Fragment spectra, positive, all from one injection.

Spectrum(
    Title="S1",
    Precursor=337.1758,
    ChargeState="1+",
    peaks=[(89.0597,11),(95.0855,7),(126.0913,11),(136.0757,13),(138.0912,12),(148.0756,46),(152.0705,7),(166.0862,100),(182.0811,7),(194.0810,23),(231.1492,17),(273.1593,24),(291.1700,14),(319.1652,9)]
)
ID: Ion C17H25N2O5+, likely [M+H]+ of C17H24N2O5; structure open. RT 3.2 min.
Fragment ions: m/z 95.0855 C7H11+; m/z 126.0913 C7H12NO+; m/z 136.0757 C8H10NO+; m/z 138.0912 C8H12NO+; m/z 148.0756 C9H10NO+; m/z 152.0705 C8H10NO2+; m/z 166.0862 C9H12NO2+; m/z 182.0811 C9H12NO3+; m/z 194.0810 C10H12NO3+; m/z 231.1492 C14H19N2O+; m/z 273.1593 C16H21N2O2+ (CH2O2 + H2O lost); m/z 291.1700 C16H23N2O3+ (CH2O2 lost); m/z 319.1652 C17H23N2O4+ (H2O lost)

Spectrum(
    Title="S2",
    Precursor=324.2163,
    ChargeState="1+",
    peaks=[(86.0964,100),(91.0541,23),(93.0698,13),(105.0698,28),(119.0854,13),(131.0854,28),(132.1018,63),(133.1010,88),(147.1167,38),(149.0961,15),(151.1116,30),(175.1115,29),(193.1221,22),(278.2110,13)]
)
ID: Formula C18H29NO4, ion [M+H]+. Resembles JA-L-Ile (CCC=CCC1C(=O)CCC1CC(=O)NC(C(=O)O)C(C)CC) but not peak for peak; possibly an isomer. Compound class: Carboxylic acids and derivatives. RT 3.3 min.
Fragment ions: m/z 86.0964 C5H12N+; m/z 91.0541 C7H7+; m/z 93.0698 C7H9+; m/z 105.0698 C8H9+; m/z 119.0854 C9H11+; m/z 131.0854 C10H11+; m/z 132.1018 C6H14NO2+; m/z 147.1167 C11H15+; m/z 149.0961 C10H13O+; m/z 151.1116 C10H15O+; m/z 175.1115 C12H15O+; m/z 193.1221 C12H17O2+; m/z 278.2110 C17H28NO2+ (CH2O2 lost)

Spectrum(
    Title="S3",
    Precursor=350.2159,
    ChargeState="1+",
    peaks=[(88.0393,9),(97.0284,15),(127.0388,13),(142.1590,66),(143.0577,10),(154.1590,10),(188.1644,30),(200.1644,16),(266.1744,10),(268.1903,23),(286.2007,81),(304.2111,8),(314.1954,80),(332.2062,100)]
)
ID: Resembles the [M+H]+ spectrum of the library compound (CC(C)(C)C(N)C(=O)OCC(=O)C(O)C(O)C(O)CO, m/z 294.1547); the precursor differs by +C4H8. Likely C16H31NO7, observed as [M+H]+. Treat the relationship as a lead only. RT 3.3 min.
Fragment ions: m/z 97.0284 C5H5O2+; m/z 142.1590 C9H20N+; m/z 154.1590 C10H20N+; m/z 188.1644 C10H22NO2+; m/z 200.1644 C11H22NO2+; m/z 266.1744 C15H24NO3+ (CH8O4 lost); m/z 268.1903 C15H26NO3+ (CH6O4 lost); m/z 286.2007 C15H28NO4+ (CH2O2 + H2O lost); m/z 304.2111 C15H30NO5+ (CH2O2 lost); m/z 314.1954 C16H28NO5+ (2 H2O lost); m/z 332.2062 C16H30NO6+ (H2O lost)

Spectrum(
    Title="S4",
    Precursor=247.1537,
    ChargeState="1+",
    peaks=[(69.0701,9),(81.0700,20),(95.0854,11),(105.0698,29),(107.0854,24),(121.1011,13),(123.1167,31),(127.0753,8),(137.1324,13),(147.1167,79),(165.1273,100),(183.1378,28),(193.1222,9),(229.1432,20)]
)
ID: Ion C12H23O5+, likely [M+H]+ of C12H22O5; structure open. RT 3.5 min.
Candidates for C12H22O5 [M+H]+, with the chance of each: 3-hydroxydodecanedioic acid, O=C(O)CCCCCCCCC(O)CC(=O)O, p=0.30; 6-hydroxydodecanedioic acid, O=C(O)CCCCCC(O)CCCCC(=O)O, p=0.08; 5-hydroxydodecanedioic acid, O=C(O)CCCCCCC(O)CCCC(=O)O, p=0.05; other, p=0.57
Fragment ions: m/z 69.0701 C5H9+; m/z 81.0700 C6H9+; m/z 95.0854 C7H11+; m/z 105.0698 C8H9+; m/z 107.0854 C8H11+; m/z 123.1167 C9H15+; m/z 127.0753 C7H11O2+; m/z 137.1324 C10H17+; m/z 147.1167 C11H15+; m/z 165.1273 C11H17O+ (CH6O4 lost); m/z 183.1378 C11H19O2+ (CH2O2 + H2O lost); m/z 193.1222 C12H17O2+ (3 H2O lost); m/z 229.1432 C12H21O4+ (H2O lost)

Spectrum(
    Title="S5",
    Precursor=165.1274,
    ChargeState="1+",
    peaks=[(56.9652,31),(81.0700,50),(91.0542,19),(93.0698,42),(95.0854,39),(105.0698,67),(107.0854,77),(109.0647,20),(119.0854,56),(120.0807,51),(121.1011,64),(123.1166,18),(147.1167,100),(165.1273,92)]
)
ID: Precursor ion composition C11H17O+; no structure assigned. May be an in-source fragment of S4. RT 3.5 min.
Fragment ions: m/z 81.0700 C6H9+ (C5H8O lost); m/z 91.0542 C7H7+ (C4H10O lost); m/z 93.0698 C7H9+ (C4H8O lost); m/z 95.0854 C7H11+ (C4H6O lost); m/z 105.0698 C8H9+ (C3H8O lost); m/z 107.0854 C8H11+ (C3H6O lost); m/z 109.0647 C7H9O+ (C4H8 lost); m/z 119.0854 C9H11+ (C2H6O lost); m/z 123.1166 C9H15+ (C2H2O lost); m/z 147.1167 C11H15+ (H2O lost); m/z 165.1273 C11H17O+ precursor

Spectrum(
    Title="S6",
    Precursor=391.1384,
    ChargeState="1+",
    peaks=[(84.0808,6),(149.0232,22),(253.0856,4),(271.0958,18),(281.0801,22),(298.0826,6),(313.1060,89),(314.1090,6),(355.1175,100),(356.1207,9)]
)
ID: Ion C20H23O8+, likely [M+H]+ of C20H22O8; structure open. RT 3.6 min.
Fragment ions: m/z 149.0232 C8H5O3+; m/z 253.0856 C16H13O3+; m/z 271.0958 C16H15O4+; m/z 281.0801 C17H13O4+; m/z 313.1060 C18H17O5+ (C2H6O3 lost); m/z 355.1175 C20H19O6+ (2 H2O lost)

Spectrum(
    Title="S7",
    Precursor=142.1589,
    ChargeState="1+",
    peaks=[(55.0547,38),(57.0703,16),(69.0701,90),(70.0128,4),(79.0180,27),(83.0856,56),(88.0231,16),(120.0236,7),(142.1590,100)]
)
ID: Composition C9H20N+; not identified further. RT 3.6 min.
Fragment ions: m/z 55.0547 C4H7+ (C5H13N lost); m/z 57.0703 C4H9+ (C5H11N lost); m/z 69.0701 C5H9+ (C4H11N lost); m/z 83.0856 C6H11+ (C3H9N lost); m/z 142.1590 C9H20N+ precursor

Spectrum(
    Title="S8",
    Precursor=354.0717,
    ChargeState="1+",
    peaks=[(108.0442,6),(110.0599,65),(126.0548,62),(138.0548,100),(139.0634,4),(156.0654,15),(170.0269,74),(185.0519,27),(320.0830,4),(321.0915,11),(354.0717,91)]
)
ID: [M+H]+, C15H13F2N3O3S, COc1c(CSc2nc3ccc(OC(F)F)cc3[nH]2)[nH]ccc1=O, 4'-O-Demethyl pantoprazole sulfide [level 2] Isomers are not excluded. RT 3.6 min.
Fragment ions: m/z 108.0442 C6H6NO+; m/z 110.0599 C6H8NO+; m/z 126.0548 C6H8NO2+; m/z 138.0548 C7H8NO2+; m/z 170.0269 C7H8NO2S+; m/z 185.0519 C8H7F2N2O+; m/z 320.0830 C15H12F2N3O3+ (H2S lost); m/z 321.0915 C15H13F2N3O3+•; m/z 354.0717 C15H14F2N3O3S+ precursor

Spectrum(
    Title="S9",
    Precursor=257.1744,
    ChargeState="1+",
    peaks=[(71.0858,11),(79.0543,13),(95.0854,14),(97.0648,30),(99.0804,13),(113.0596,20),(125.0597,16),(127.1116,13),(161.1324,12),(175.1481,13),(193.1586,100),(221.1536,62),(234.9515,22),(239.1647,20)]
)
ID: Composition C14H25O4+; not identified further. RT 3.7 min.
Fragment ions: m/z 71.0858 C5H11+; m/z 79.0543 C6H7+; m/z 95.0854 C7H11+; m/z 97.0648 C6H9O+; m/z 99.0804 C6H11O+; m/z 113.0596 C6H9O2+; m/z 125.0597 C7H9O2+; m/z 127.1116 C8H15O+; m/z 161.1324 C12H17+ (C2H8O4 lost); m/z 175.1481 C13H19+ (CH6O4 lost); m/z 193.1586 C13H21O+ (CH2O2 + H2O lost); m/z 221.1536 C14H21O2+ (2 H2O lost); m/z 239.1647 C14H23O3+ (H2O lost)

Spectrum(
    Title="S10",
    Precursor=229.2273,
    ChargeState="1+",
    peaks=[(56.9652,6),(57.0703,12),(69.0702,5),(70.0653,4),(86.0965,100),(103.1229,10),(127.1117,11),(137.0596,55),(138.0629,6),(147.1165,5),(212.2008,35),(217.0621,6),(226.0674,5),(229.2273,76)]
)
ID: Ion C13H29N2O+, likely [M+H]+ of C13H28N2O; structure open. RT 3.7 min.
Fragment ions: m/z 57.0703 C4H9+; m/z 69.0702 C5H9+; m/z 70.0653 C4H8N+; m/z 86.0965 C5H12N+; m/z 103.1229 C5H15N2+; m/z 127.1117 C8H15O+; m/z 212.2008 C13H26NO+ (NH3 lost); m/z 229.2273 C13H29N2O+ precursor

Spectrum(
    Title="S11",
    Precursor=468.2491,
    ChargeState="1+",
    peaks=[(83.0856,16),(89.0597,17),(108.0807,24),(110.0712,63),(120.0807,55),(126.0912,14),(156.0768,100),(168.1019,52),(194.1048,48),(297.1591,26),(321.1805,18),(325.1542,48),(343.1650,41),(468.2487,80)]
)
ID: Tentative composition C26H34N3O5+. RT 3.8 min.
Fragment ions: m/z 83.0856 C6H11+; m/z 108.0807 C7H10N+; m/z 110.0712 C5H8N3+; m/z 120.0807 C8H10N+; m/z 126.0912 C7H12NO+; m/z 156.0768 C6H10N3O2+; m/z 168.1019 C9H14NO2+; m/z 194.1048 C10H14N2O2+•; m/z 297.1591 C18H21N2O2+; m/z 321.1805 C17H25N2O4+; m/z 325.1542 C19H21N2O3+; m/z 343.1650 C19H23N2O4+; m/z 468.2487 C26H34N3O5+ precursor

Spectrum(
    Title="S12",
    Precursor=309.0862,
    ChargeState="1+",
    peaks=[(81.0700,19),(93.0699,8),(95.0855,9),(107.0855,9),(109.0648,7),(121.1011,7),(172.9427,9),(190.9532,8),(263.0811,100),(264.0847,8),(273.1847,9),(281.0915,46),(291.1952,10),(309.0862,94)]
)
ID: Ion C17H13N2O4+, likely [M+H]+ of C17H12N2O4; structure open. RT 3.8 min.
Candidates for C17H12N2O4 [M+H]+, with the chance of each: Flazin, O=C(O)c1cc2c([nH]c3ccccc32)c(-c2ccc(CO)o2)n1, p=0.47; O=C(O)c1ccc2c(=O)n3c(c(O)c2n1)-c1ccccc1CC3, p=0.07; other, p=0.46
Fragment ions: m/z 263.0811 C16H11N2O2+ (CH2O2 lost); m/z 281.0915 C16H13N2O3+ (CO lost); m/z 309.0862 C17H13N2O4+ precursor

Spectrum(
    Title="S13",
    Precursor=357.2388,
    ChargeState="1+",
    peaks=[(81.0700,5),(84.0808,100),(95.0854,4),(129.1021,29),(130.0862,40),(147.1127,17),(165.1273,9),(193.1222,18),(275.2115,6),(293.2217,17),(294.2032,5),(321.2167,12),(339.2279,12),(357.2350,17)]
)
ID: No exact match. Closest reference: FA 12:2 amide of lysine ([M+H]+ 325.2486), shifted by +31.9898 (+O2). Formula C18H32N2O5, [M+H]+. Likely change: two more oxygens. The formula is firmer than the structure. RT 3.8 min.
Fragment ions: m/z 81.0700 C6H9+; m/z 84.0808 C5H10N+; m/z 95.0854 C7H11+; m/z 129.1021 C6H13N2O+; m/z 130.0862 C6H12NO2+; m/z 147.1127 C6H15N2O2+; m/z 193.1222 C12H17O2+; m/z 321.2167 C18H29N2O3+ (2 H2O lost); m/z 339.2279 C18H31N2O4+ (H2O lost); m/z 357.2350 C18H33N2O5+ precursor

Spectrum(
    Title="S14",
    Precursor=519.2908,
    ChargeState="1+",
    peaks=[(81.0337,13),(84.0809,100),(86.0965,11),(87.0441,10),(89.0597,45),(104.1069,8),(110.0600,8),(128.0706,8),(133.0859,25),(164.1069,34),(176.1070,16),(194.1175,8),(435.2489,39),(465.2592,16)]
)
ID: Ion C24H43N2O10+, likely [M+H]+ of C24H42N2O10; structure open. Likely class: Carboxylic acids and derivatives. RT 3.8 min.
Fragment ions: m/z 81.0337 C5H5O+; m/z 84.0809 C5H10N+; m/z 86.0965 C5H12N+; m/z 87.0441 C4H7O2+; m/z 89.0597 C4H9O2+; m/z 104.1069 C5H14NO+; m/z 110.0600 C6H8NO+; m/z 128.0706 C6H10NO2+; m/z 164.1069 C10H14NO+; m/z 176.1070 C11H14NO+; m/z 194.1175 C11H16NO2+; m/z 435.2489 C23H35N2O6+ (CH8O4 lost); m/z 465.2592 C24H37N2O7+ (3 H2O lost)

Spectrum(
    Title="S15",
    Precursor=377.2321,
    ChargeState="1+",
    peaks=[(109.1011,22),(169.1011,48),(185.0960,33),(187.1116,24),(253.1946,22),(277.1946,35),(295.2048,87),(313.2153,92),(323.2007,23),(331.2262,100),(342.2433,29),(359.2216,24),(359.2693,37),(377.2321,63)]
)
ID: Composition C22H33O5+; not identified further. RT 3.9 min.
Fragment ions: m/z 109.1011 C8H13+; m/z 169.1011 C13H13+; m/z 185.0960 C13H13O+; m/z 187.1116 C13H15O+; m/z 253.1946 C19H25+; m/z 277.1946 C21H25+; m/z 295.2048 C21H27O+ (CH6O4 lost); m/z 313.2153 C21H29O2+ (CH2O2 + H2O lost); m/z 323.2007 C22H27O2+ (3 H2O lost); m/z 331.2262 C21H31O3+ (CH2O2 lost); m/z 359.2216 C22H31O4+ (H2O lost); m/z 377.2321 C22H33O5+ precursor

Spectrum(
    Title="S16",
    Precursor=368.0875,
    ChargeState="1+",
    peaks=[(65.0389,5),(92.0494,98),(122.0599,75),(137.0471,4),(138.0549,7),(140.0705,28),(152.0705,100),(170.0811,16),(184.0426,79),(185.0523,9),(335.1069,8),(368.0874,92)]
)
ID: Neutral formula C16H15F2N3O3S ([M+H]+); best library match Pantoprazole sulfide, SMILES COc1ccnc(CSc2nc3cc(OC(F)F)ccc3[nH]2)c1OC. RT 3.9 min.
Fragment ions: m/z 92.0494 C6H6N+; m/z 122.0599 C7H8NO+; m/z 138.0549 C7H8NO2+; m/z 152.0705 C8H10NO2+; m/z 184.0426 C8H10NO2S+; m/z 185.0523 C8H7F2N2O+; m/z 368.0874 C16H16F2N3O3S+ precursor

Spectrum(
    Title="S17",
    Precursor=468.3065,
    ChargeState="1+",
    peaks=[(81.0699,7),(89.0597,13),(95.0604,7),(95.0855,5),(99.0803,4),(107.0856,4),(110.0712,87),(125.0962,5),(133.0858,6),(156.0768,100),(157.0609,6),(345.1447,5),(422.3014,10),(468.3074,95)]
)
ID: Ion C24H42N3O6+, likely [M+H]+ of C24H41N3O6; structure open. Likely class: Carboxylic acids and derivatives. RT 4.0 min.
Fragment ions: m/z 81.0699 C6H9+; m/z 95.0604 C5H7N2+; m/z 95.0855 C7H11+; m/z 99.0803 C6H11O+; m/z 107.0856 C8H11+; m/z 110.0712 C5H8N3+; m/z 125.0962 C8H13O+; m/z 156.0768 C6H10N3O2+; m/z 157.0609 C6H9N2O3+; m/z 422.3014 C23H40N3O4+ (CH2O2 lost); m/z 468.3074 C24H42N3O6+ precursor

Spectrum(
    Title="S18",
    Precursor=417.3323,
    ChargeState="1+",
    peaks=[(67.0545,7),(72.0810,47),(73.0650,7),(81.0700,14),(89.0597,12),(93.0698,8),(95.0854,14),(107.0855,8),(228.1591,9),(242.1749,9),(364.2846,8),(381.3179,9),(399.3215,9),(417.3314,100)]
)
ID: Composition C22H45N2O5+; not identified further. RT 4.1 min.
Fragment ions: m/z 67.0545 C5H7+; m/z 72.0810 C4H10N+; m/z 73.0650 C4H9O+; m/z 81.0700 C6H9+; m/z 93.0698 C7H9+; m/z 95.0854 C7H11+; m/z 107.0855 C8H11+; m/z 228.1591 C12H22NO3+; m/z 242.1749 C13H24NO3+; m/z 364.2846 C22H38NO3+ (2 H2O + NH3 lost); m/z 399.3215 C22H43N2O4+ (H2O lost); m/z 417.3314 C22H45N2O5+ precursor

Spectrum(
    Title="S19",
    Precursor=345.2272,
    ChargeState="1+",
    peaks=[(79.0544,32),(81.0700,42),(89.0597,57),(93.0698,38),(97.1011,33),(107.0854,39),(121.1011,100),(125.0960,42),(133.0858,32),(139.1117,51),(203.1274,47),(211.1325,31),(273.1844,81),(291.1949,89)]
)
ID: Ion C18H33O6+, likely [M+H]+ of C18H32O6; structure open. RT 4.1 min.
Candidates for C18H32O6 [M+H]+, with the chance of each: delta14-9-PhytoF, CCC(O)C=CC(O)C1CC(O)C(CCCCCCCC(=O)O)O1, p=0.13; FA 18:2+4O, CCC(O)C1CC(O)C(C=CC(O)CCCCCCCC(=O)O)O1, p=0.08; delta10-13-PhytoF, CCC1OC(C(O)C=CC(O)CCCCCCCC(=O)O)CC1O, p=0.06; delta14-10-PhytoF, CCC(O)C=CC1OC(C(O)CCCCCCCC(=O)O)CC1O, p=0.04; other, p=0.69
Fragment ions: m/z 79.0544 C6H7+; m/z 81.0700 C6H9+; m/z 89.0597 C4H9O2+; m/z 93.0698 C7H9+; m/z 97.1011 C7H13+; m/z 107.0854 C8H11+; m/z 125.0960 C8H13O+; m/z 139.1117 C9H15O+; m/z 203.1274 C10H19O4+; m/z 211.1325 C12H19O3+; m/z 273.1844 C18H25O2+ (H8O4 lost); m/z 291.1949 C18H27O3+ (3 H2O lost)

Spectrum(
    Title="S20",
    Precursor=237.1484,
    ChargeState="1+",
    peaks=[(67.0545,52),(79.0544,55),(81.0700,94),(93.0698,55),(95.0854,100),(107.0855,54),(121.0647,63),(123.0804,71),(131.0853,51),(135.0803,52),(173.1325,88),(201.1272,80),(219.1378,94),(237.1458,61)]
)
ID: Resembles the [M+H]+ spectrum of 8-[3-oxo-2-[(E)-pent-2-enyl]cyclopenten-1-yl]octanoic acid (CCC=CCC1=C(CCCCCCCC(=O)O)CCC1=O, m/z 293.2111); the precursor differs by -C4H8. Formula C14H20O3, [M+H]+. The link is tentative. RT 4.2 min.
Fragment ions: m/z 79.0544 C6H7+; m/z 81.0700 C6H9+; m/z 93.0698 C7H9+; m/z 95.0854 C7H11+; m/z 107.0855 C8H11+; m/z 121.0647 C8H9O+; m/z 123.0804 C8H11O+; m/z 131.0853 C10H11+; m/z 135.0803 C9H11O+; m/z 173.1325 C13H17+ (CH2O2 + H2O lost); m/z 201.1272 C14H17O+ (2 H2O lost); m/z 219.1378 C14H19O2+ (H2O lost); m/z 237.1458 C14H21O3+ precursor

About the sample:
Organism or sample type: Homo sapiens
Acquired on: Q Exactive
Study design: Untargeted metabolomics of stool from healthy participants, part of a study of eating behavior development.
Extract: ethanol-water (9:1)
Clinical group: healthy
Method: C18 RP-UHPLC, Q Exactive, positive mode
Material: stool
Data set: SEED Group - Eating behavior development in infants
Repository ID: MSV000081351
